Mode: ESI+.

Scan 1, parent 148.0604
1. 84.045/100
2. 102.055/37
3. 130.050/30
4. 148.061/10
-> Level 2: glutamic acid | C5H9NO4 | [M+H]+ | NC(CCC(=O)O)C(=O)O. (Carboxylic acids and derivatives). Retention 12.5 min. Collision energy 35.
Peak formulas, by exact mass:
  84.045: C4H6NO+
  102.055: C4H8NO2+
  130.050: C5H8NO3+
  148.061: precursor

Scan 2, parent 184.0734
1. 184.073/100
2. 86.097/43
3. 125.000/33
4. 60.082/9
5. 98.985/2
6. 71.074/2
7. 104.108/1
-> Composition C5H15NO4P+; not identified further. Confidence 1.00. Retention 12.9 min. Collision energy 35.
Peak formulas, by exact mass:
  60.082: C3H10N+
  86.097: C5H12N+
  98.985: H4O4P+
  125.000: C2H6O4P+
  184.073: precursor

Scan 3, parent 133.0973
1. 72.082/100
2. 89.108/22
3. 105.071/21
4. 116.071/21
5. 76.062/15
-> Composition C5H13N2O2+; not identified further. Confidence 1.00. Retention 15.7 min. Collision energy 35.
Peak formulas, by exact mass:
  72.082: C4H10N+
  89.108: C4H13N2+
  116.071: C5H10NO2+
Possible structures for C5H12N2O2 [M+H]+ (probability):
  4-aminobutylcarbamic acid, NCCCCNC(=O)O 0.11
  other 0.89

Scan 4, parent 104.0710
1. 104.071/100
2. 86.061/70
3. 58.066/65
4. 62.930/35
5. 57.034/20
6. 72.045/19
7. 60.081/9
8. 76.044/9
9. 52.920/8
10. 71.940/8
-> Ion C4H10NO2+, likely [M+H]+ of C4H9NO2; structure open. Likely class: Carboxylic acids and derivatives. Confidence 0.98. Retention 15.4 min. Collision energy 35.
Peak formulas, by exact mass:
  57.034: C3H5O+
  58.066: C3H8N+
  60.081: C3H10N+
  72.045: C3H6NO+
  86.061: C4H8NO+
  104.071: precursor
Possible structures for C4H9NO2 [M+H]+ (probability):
  3-aminoisobutanoic acid, CC(CN)C(=O)O 0.46
  other 0.54

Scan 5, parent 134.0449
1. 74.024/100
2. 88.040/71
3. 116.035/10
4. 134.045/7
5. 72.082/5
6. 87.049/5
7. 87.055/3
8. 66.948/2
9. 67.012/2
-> Best structure, with high confidence: Aspartic acid, NC(CC(=O)O)C(=O)O (C4H7NO4, [M+H]+). Likely class: Carboxylic acids and derivatives. Confidence 0.97. Retention 12.8 min. Collision energy 35.
Peak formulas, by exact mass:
  74.024: C2H4NO2+
  88.040: C3H6NO2+
  116.035: C4H6NO3+
  134.045: precursor
Possible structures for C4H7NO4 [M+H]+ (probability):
  Aspartic acid, NC(CC(=O)O)C(=O)O 0.97
  other 0.03

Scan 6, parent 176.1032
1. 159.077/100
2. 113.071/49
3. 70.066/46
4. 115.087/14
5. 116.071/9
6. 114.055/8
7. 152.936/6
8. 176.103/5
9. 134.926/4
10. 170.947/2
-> [M+H]+, C6H13N3O3, NC(=O)NCCCC(N)C(=O)O, Citrulline [level 2]. (Organic acids and derivatives > Carboxylic acids and derivatives). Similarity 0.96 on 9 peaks. Retention 12.7 min. Collision energy 35.
Peak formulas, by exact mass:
  70.066: C4H8N+
  113.071: C5H9N2O+
  114.055: C5H8NO2+
  115.087: C5H11N2O+
  116.071: C5H10NO2+ (piece *CCCC(N)C(=O)O)
  159.077: C6H11N2O3+
  176.103: precursor

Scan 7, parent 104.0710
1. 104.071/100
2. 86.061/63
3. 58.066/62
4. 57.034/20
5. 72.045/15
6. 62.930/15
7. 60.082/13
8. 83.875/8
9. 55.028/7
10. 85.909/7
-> Ion C4H10NO2+, likely [M+H]+ of C4H9NO2; structure open. Likely class: Carboxylic acids and derivatives. Confidence 0.98. Retention 14.3 min. Collision energy 35.
Peak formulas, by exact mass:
  57.034: C3H5O+
  58.066: C3H8N+
  60.082: C3H10N+
  72.045: C3H6NO+
  86.061: C4H8NO+
  104.071: precursor
Possible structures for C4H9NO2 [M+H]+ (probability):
  3-aminoisobutanoic acid, CC(CN)C(=O)O 0.46
  other 0.54

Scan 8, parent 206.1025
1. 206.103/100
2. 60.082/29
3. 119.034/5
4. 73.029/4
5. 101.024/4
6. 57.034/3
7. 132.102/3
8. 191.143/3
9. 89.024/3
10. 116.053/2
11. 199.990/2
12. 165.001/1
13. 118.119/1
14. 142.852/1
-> Composition C8H16NO5+; not identified further. Confidence 0.99. Retention 11.4 min. Collision energy 35.
Peak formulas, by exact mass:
  57.034: C3H5O+
  60.082: C3H10N+
  73.029: C3H5O2+
  89.024: C3H5O3+
  101.024: C4H5O3+
  119.034: C4H7O4+
  132.102: C6H14NO2+
  206.103: precursor

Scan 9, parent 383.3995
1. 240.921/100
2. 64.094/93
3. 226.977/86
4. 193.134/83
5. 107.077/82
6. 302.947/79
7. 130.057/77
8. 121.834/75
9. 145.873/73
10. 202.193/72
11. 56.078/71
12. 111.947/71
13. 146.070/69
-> No annotation. Retention 13.4 min. Collision energy 35.

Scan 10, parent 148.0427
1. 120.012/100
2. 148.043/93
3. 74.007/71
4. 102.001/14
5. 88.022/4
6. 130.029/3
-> Composition C5H10NO2S+; not identified further. Likely class: Carboxylic acids and derivatives. Confidence 0.99. Retention 11.5 min. Collision energy 35.
Peak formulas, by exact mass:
  74.007: C2H4NS+
  88.022: C3H6NS+
  102.001: C3H4NOS+
  120.012: C3H6NO2S+
  148.043: precursor
Possible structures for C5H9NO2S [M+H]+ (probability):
  ethyl 2-(methylamino)-2-sulfanylideneacetate, CCOC(=O)C(=S)NC 0.10
  other 0.90

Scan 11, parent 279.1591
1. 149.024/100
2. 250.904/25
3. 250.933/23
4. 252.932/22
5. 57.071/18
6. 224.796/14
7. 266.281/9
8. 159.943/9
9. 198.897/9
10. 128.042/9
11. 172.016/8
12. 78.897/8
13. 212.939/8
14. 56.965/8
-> Composition C16H23O4+; not identified further. Likely class: Benzene and substituted derivatives. Confidence 0.96. Retention 15.6 min. Collision energy 35.
Peak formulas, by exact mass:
  57.071: C4H9+
  149.024: C8H5O3+
Possible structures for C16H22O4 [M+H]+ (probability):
  Dibutyl phthalate, CCCCOC(=O)c1ccccc1C(=O)OCCCC 0.30
  Diisobutyl phthalate, CC(C)COC(=O)c1ccccc1C(=O)OCC(C)C 0.10
  2-Methyl butyl propyl phthalate, CCCOC(=O)c1ccccc1C(=O)OCC(C)CC 0.07
  Octyl hydrogen phthalate, CCCCCCCCOC(=O)c1ccccc1C(=O)O 0.06
  other 0.47

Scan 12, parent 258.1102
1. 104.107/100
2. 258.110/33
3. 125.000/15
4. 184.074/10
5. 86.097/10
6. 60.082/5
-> Glycero-3-phosphocholine, C8H21NO6P, [M]+, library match (level 2). SMILES C(C[N+](C)(C)C)OP(=O)(O)OCC(O)CO. Compound class: Lipids and lipid-like molecules > Glycerophospholipids. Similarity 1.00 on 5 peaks. Retention 11.5 min. Collision energy 35.
Peak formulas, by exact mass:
  60.082: C3H10N+
  86.097: C5H12N+
  104.107: C5H14NO+
  125.000: C2H6O4P+
  184.074: C5H15NO4P+
  258.110: precursor

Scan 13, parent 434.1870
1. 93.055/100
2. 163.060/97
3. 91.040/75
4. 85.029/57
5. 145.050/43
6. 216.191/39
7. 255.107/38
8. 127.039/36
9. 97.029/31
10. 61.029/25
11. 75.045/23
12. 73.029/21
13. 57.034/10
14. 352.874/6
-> Ion C15H32NO13+, likely [M+NH4]+ of C15H28O13; structure open. Likely class: Glycerolipids. Confidence 0.97. Retention 13.0 min. Collision energy 35.
Peak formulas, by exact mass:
  57.034: C3H5O+
  61.029: C2H5O2+
  73.029: C3H5O2+
  75.045: C3H7O2+
  85.029: C4H5O2+
  91.040: C3H7O3+
  93.055: C3H9O3+
  97.029: C5H5O2+
  127.039: C6H7O3+
  145.050: C6H9O4+
  163.060: C6H11O5+
  255.107: C9H19O8+
Possible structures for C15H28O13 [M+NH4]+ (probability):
  OCC(O)COC1OC(COC2OC(CO)C(O)C(O)C2O)C(O)C(O)C1O 0.09
  OCC1OC(OCC(O)COC2OC(CO)C(O)C(O)C2O)C(O)C(O)C1O 0.05
  2-(D-glucopyranosyloxy)-3-hydroxypropyl D-galactopyranoside, OCC(COC1OC(CO)C(O)C(O)C1O)OC1OC(CO)C(O)C(O)C1O 0.04
  other 0.82

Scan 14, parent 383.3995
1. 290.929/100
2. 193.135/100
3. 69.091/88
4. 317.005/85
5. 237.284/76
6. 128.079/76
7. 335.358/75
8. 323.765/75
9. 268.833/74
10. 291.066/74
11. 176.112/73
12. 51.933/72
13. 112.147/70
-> No annotation. Retention 19.4 min. Collision energy 35.

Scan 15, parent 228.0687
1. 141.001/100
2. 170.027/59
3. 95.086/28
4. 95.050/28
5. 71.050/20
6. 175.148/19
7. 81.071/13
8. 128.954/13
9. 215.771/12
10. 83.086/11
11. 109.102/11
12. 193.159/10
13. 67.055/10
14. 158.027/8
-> Ion C10H14NO3S+, likely [M+H]+ of C10H13NO3S; structure open. Likely class: Benzene and substituted derivatives. Confidence 0.92. Retention 21.8 min. Collision energy 35.
Peak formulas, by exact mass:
  67.055: C5H7+
  71.050: C4H7O+
  81.071: C6H9+
  83.086: C6H11+
  95.050: C6H7O+
  95.086: C7H11+
  109.102: C8H13+
  141.001: C6H5O2S+
  158.027: C6H8NO2S+
  170.027: C7H8NO2S+
Possible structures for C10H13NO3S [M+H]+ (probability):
  N-(3-oxobutyl)benzenesulfonamide, CC(=O)CCNS(=O)(=O)c1ccccc1 0.16
  other 0.84

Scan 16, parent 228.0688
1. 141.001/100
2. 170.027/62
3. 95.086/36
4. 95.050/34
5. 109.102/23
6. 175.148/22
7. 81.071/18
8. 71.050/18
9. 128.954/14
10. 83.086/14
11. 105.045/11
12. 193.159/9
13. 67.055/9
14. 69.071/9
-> Ion C10H14NO3S+, likely [M+H]+ of C10H13NO3S; structure open. Likely class: Benzene and substituted derivatives. Confidence 0.91. Retention 21.1 min. Collision energy 35.
Peak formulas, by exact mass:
  67.055: C5H7+
  69.071: C5H9+
  71.050: C4H7O+
  81.071: C6H9+
  83.086: C6H11+
  95.050: C6H7O+
  95.086: C7H11+
  109.102: C8H13+
  141.001: C6H5O2S+
  170.027: C7H8NO2S+
Possible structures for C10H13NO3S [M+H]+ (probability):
  N-(3-oxobutyl)benzenesulfonamide, CC(=O)CCNS(=O)(=O)c1ccccc1 0.16
  other 0.84

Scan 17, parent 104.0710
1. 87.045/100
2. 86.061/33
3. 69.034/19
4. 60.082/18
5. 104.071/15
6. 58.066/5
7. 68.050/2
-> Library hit: gamma-Aminobutyric acid; C4H9NO2; [M+H]+; NCCCC(=O)O. (Carboxylic acids and derivatives). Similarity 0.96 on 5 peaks. Retention 12.1 min. Collision energy 35.
Peak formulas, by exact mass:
  60.082: C3H10N+
  68.050: C4H6N+
  69.034: C4H5O+
  86.061: C4H8NO+
  87.045: C4H7O2+
  104.071: precursor

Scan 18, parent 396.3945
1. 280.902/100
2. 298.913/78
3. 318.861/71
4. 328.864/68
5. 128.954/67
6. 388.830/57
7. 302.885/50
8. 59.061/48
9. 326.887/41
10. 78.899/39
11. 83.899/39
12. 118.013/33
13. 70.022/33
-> No annotation. Retention 14.1 min. Collision energy 35.

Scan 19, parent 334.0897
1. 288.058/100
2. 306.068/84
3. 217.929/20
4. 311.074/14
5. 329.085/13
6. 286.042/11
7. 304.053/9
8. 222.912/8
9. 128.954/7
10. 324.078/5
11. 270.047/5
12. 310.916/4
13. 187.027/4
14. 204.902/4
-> Unassigned. Retention 14.0 min. Collision energy 35.

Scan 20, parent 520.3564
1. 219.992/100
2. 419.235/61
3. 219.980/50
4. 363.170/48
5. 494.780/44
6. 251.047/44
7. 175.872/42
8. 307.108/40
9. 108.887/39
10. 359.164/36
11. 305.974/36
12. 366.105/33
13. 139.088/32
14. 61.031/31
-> No confident match or formula. Retention 13.2 min. Collision energy 35.

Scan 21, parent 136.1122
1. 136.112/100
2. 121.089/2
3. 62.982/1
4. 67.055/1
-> Composition C9H14N+; not identified further. Confidence 1.00. Retention 16.1 min. Collision energy 35.
Peak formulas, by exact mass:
  67.055: C5H7+
  121.089: C8H11N+•
  136.112: precursor

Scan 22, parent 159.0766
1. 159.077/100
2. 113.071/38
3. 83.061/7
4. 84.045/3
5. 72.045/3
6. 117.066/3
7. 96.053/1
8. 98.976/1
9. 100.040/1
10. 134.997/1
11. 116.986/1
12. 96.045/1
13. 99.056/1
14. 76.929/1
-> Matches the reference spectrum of 5-hydroxyectoine. Formula C6H10N2O3, ion [M+H]+, structure CC1=NC(C(=O)O)C(O)CN1. (Carboxylic acids and derivatives). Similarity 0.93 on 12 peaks. Retention 11.5 min. Collision energy 35.
Peak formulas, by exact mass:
  72.045: C3H6NO+
  83.061: C4H7N2+
  84.045: C4H6NO+
  96.045: C5H6NO+
  99.056: C4H7N2O+
  100.040: C4H6NO2+
  113.071: C5H9N2O+
  117.066: C4H9N2O2+
  159.077: precursor

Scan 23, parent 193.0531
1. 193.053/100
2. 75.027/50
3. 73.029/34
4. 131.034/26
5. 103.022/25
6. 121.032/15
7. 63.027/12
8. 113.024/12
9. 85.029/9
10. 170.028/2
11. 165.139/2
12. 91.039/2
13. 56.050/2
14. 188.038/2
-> Composition C7H13O4S+; not identified further. Confidence 0.97. Retention 11.4 min. Collision energy 35.
Peak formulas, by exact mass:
  63.027: C2H7S+
  73.029: C3H5O2+
  75.027: C3H7S+
  85.029: C4H5O2+
  91.039: C3H7O3+
  103.022: C4H7OS+
  113.024: C5H5O3+
  121.032: C4H9O2S+
  131.034: C5H7O4+
  193.053: precursor

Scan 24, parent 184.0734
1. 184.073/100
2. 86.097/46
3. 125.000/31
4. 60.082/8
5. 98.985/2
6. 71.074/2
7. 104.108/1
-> Composition C5H15NO4P+; not identified further. Confidence 1.00. Retention 12.4 min. Collision energy 35.
Peak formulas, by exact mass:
  60.082: C3H10N+
  86.097: C5H12N+
  98.985: H4O4P+
  125.000: C2H6O4P+
  184.073: precursor

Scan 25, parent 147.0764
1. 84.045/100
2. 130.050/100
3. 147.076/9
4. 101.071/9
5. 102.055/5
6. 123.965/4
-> [M+H]+, C5H10N2O3, NC(=O)CCC(N)C(=O)O, Glutamine [level 2]. Compound class: Organic acids and derivatives / Carboxylic acids and derivatives. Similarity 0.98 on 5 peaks. Retention 11.8 min. Collision energy 35.
Peak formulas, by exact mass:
  84.045: C4H6NO+
  101.071: C4H9N2O+
  102.055: C4H8NO2+
  130.050: C5H8NO3+
  147.076: precursor

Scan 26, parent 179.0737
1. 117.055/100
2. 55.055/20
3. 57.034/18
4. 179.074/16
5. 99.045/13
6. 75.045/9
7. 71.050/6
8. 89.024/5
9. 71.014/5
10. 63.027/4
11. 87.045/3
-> [M+H]+ of C7H14O3S; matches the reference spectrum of C[S+](C)CCC(O)CC(=O)[O-]. Belongs to Hydroxy acids and derivatives. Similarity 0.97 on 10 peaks. Retention 11.3 min. Collision energy 35.
Peak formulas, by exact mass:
  55.055: C4H7+
  57.034: C3H5O+
  63.027: C2H7S+
  71.014: C3H3O2+
  71.050: C4H7O+
  75.045: C3H7O2+
  87.045: C4H7O2+
  89.024: C3H5O3+
  99.045: C5H7O2+
  117.055: C5H9O3+
  179.074: precursor

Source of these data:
Mass spectrometer: Q Exactive
Preparation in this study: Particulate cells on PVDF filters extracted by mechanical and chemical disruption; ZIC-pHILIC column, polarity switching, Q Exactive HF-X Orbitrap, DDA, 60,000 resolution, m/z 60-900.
Latitude and longitude as deposited: 48.15 N, 123.01 W
Treatment: 13C7,15N-labelled homarine
Dose: 90 nM
Time: 12 hours
Material: marine particulate matter on filter
Setting: Puget Sound seawater, 8 m depth, summer
Method: HILIC positive mode DDA
Dataset: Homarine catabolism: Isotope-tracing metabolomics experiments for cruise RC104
